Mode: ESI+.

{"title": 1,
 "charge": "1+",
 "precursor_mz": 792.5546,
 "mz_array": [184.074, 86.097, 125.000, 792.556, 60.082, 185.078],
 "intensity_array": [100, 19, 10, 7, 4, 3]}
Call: Composition C45H79NO8P+; not identified further. Class: Glycerophospholipids. Confidence 0.99. RT 11.0 min.
Annotated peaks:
  m/z 792.556 C45H79NO8P+ (precursor)
  m/z 125.000 C2H6O4P+
  m/z 86.097 C5H12N+

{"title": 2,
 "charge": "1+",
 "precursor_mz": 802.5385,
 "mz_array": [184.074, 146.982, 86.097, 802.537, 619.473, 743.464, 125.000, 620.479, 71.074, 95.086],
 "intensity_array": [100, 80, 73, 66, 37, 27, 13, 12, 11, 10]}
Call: Composition C44H78NNaO8P+; not identified further. Class: Glycerophospholipids. Confidence 0.97. RT 11.1 min.
Annotated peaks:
  m/z 802.537 C44H78NNaO8P+ (precursor)
  m/z 743.464 C41H69NaO8P+ (C3H9N lost)
  m/z 146.982 C2H5NaO4P+
  m/z 95.086 C7H11+
  m/z 86.097 C5H12N+

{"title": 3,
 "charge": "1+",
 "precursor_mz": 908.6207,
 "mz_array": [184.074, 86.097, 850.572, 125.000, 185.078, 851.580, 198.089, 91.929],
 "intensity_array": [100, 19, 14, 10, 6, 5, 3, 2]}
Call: Level 3: PC 46:11 | C54H86NO8P | [M+H]+. Sum composition; the individual chains are not resolved. RT 11.1 min.
Annotated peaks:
  m/z 125.000 C2H6O4P+
  m/z 86.097 C5H12N+

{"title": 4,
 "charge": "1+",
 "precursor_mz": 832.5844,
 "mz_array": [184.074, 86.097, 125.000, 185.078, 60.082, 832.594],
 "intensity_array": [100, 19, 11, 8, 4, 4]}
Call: PC 40:7, C48H82NO8P, [M+H]+; phosphatidylcholine by its class-specific fragments. Sum composition; the individual chains are not resolved. RT 11.2 min.
Annotated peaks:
  m/z 832.594 C48H83NO8P+ (precursor)
  m/z 125.000 C2H6O4P+
  m/z 86.097 C5H12N+

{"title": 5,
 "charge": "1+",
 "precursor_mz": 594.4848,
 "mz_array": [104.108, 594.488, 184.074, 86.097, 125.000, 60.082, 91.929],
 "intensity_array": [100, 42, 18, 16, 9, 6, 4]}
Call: Composition C32H69NO6P+; not identified further. Class: Glycerophospholipids. Confidence 1.00. RT 11.3 min.
Annotated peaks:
  m/z 594.488 C32H69NO6P+ (precursor)
  m/z 125.000 C2H6O4P+
  m/z 104.108 C5H14NO+
  m/z 86.097 C5H12N+
  m/z 60.082 C3H10N+

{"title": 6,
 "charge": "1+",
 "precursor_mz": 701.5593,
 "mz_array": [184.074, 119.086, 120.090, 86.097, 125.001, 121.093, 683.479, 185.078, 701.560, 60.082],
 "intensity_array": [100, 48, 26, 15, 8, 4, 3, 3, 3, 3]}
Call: SM 34:2;O2, C39H77N2O6P, [M+H]+; sphingomyelin by its class-specific fragments. Only the total of carbons and double bonds is known. RT 11.3 min.
Annotated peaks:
  m/z 701.560 C39H78N2O6P+ (precursor)
  m/z 125.001 C2H6O4P+
  m/z 119.086 C9H11+
  m/z 86.097 C5H12N+

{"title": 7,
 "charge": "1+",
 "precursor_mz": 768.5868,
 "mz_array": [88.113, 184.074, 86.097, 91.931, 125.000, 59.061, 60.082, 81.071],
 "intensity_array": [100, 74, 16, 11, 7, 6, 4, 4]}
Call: [M+H]+ of PC O-36:4, C44H82NO7P (rule-based lipid annotation). RT 11.4 min.
Annotated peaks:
  m/z 125.000 C2H6O4P+
  m/z 88.113 C5H14N+
  m/z 86.097 C5H12N+

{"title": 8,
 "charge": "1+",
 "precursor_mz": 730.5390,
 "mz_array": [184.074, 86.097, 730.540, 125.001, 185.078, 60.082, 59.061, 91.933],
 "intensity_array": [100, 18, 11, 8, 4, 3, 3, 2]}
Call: Fragments are those of a phosphatidylcholine. Mass fits PC 32:2, C40H76NO8P, as [M+H]+. Only the total of carbons and double bonds is known. RT 11.4 min.
Annotated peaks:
  m/z 730.540 C40H77NO8P+ (precursor)
  m/z 125.001 C2H6O4P+
  m/z 86.097 C5H12N+

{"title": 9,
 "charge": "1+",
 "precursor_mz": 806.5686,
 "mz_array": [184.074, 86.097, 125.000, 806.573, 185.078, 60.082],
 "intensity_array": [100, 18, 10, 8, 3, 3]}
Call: Lipid: PC 38:6 (C46H80NO8P, [M+H]+). Only the total of carbons and double bonds is known. RT 11.5 min.
Annotated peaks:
  m/z 806.573 C46H81NO8P+ (precursor)
  m/z 125.000 C2H6O4P+
  m/z 86.097 C5H12N+

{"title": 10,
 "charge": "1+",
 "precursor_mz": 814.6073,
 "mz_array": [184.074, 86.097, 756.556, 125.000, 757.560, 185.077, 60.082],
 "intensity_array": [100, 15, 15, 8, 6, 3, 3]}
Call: No confident match or formula. RT 11.5 min.

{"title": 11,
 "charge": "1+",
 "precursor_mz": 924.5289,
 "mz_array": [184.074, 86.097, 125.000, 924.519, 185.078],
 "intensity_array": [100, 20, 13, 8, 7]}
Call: Unassigned. RT 11.5 min.

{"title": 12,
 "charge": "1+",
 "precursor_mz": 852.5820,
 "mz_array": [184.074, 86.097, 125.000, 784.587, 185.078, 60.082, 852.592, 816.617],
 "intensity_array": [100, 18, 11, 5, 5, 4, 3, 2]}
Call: No confident match or formula. RT 11.6 min.

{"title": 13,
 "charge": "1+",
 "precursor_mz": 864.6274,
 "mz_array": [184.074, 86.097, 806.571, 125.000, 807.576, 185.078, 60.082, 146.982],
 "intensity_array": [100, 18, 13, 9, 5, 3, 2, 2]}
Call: Unassigned. RT 11.6 min.

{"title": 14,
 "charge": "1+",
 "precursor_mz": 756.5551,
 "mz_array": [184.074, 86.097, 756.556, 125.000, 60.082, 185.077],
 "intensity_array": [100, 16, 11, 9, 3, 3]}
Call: Fragments are those of a phosphatidylcholine. Mass fits PC 34:3, C42H78NO8P, as [M+H]+. RT 11.7 min.
Annotated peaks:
  m/z 756.556 C42H79NO8P+ (precursor)
  m/z 125.000 C2H6O4P+
  m/z 86.097 C5H12N+

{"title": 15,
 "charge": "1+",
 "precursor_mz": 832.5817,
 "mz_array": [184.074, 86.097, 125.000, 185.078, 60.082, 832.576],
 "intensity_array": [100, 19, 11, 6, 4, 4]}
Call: Lipid: PC 40:7 (C48H82NO8P, [M+H]+). RT 12.0 min.
Annotated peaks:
  m/z 125.000 C2H6O4P+
  m/z 86.097 C5H12N+

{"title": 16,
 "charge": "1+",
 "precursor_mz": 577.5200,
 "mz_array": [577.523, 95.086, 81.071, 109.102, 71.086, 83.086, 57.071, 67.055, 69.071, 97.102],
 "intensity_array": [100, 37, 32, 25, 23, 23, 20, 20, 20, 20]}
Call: Composition C37H69O4+; not identified further. Class: Glycerolipids. Confidence 1.00. RT 12.0 min.
Annotated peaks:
  m/z 577.523 C37H69O4+ (precursor)
  m/z 109.102 C8H13+
  m/z 97.102 C7H13+
  m/z 95.086 C7H11+
  m/z 83.086 C6H11+
  m/z 81.071 C6H9+
  m/z 71.086 C5H11+
  m/z 69.071 C5H9+
  m/z 67.055 C5H7+
  m/z 57.071 C4H9+

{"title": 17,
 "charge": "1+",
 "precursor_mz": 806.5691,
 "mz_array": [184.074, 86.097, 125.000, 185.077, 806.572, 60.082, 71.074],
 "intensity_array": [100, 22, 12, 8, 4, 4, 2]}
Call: Level 3: PC 38:6 | C46H80NO8P | [M+H]+. Sum composition; the individual chains are not resolved. RT 12.0 min.
Annotated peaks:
  m/z 806.572 C46H81NO8P+ (precursor)
  m/z 125.000 C2H6O4P+
  m/z 86.097 C5H12N+

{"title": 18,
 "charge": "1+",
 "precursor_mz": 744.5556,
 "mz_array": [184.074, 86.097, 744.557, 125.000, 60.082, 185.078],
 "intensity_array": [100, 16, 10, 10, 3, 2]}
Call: Composition C41H79NO8P+; not identified further. Class: Glycerophospholipids. Confidence 0.99. RT 12.0 min.
Annotated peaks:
  m/z 744.557 C41H79NO8P+ (precursor)
  m/z 125.000 C2H6O4P+
  m/z 86.097 C5H12N+

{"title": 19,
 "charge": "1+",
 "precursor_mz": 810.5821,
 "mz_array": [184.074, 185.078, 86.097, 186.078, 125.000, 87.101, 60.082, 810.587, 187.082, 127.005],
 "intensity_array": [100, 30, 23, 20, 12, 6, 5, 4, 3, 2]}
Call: Unknown. RT 12.1 min.

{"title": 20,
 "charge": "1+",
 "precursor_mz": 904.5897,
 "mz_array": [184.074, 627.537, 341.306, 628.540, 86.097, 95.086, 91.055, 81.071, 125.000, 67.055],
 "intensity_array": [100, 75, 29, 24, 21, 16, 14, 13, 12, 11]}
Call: Best ion formula, uncertain: C47H87NO13P+. Confidence 0.72. RT 12.1 min.
Annotated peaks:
  m/z 627.537 C41H71O4+
  m/z 341.306 C21H41O3+
  m/z 125.000 C2H6O4P+
  m/z 95.086 C7H11+
  m/z 91.055 C7H7+
  m/z 86.097 C5H12N+
  m/z 81.071 C6H9+
  m/z 67.055 C5H7+

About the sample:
Source: Homo sapiens
MS platform: Q-Exactive
Preparation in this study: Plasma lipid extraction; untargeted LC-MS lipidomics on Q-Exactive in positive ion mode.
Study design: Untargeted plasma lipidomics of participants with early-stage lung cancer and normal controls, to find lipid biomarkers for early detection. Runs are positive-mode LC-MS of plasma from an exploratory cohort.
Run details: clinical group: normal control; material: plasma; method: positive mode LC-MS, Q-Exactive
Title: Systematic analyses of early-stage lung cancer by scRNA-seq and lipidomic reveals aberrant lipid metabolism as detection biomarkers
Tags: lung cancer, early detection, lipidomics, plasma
